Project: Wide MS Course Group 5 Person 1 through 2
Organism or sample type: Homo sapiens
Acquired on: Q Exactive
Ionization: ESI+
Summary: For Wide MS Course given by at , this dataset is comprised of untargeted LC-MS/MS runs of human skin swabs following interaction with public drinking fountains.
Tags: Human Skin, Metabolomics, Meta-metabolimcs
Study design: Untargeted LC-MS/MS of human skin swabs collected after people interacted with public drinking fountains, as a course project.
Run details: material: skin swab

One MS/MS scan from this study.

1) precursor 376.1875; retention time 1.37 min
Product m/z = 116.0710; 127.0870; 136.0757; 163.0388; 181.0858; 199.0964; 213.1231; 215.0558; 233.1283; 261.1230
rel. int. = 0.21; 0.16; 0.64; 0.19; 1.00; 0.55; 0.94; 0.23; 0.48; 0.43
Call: C19H26N3O5+; most likely C19H25N3O5 as [M+H]+. No structure assigned.
Structure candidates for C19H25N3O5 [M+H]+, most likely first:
- Tyr-Pro-Pro, NC(Cc1ccc(O)cc1)C(=O)N1CCCC1C(=O)N1CCCC1C(=O)O: 0.44
- something else: 0.56
Assigned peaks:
- 116.0710 C5H10NO2+
- 127.0870 C6H11N2O+
- 136.0757 C8H10NO+
- 163.0388 C9H7O3+
- 181.0858 C10H13O3+
- 199.0964 C10H15O4+
- 213.1231 C10H17N2O3+
- 233.1283 C13H17N2O2+
- 261.1230 C14H17N2O3+
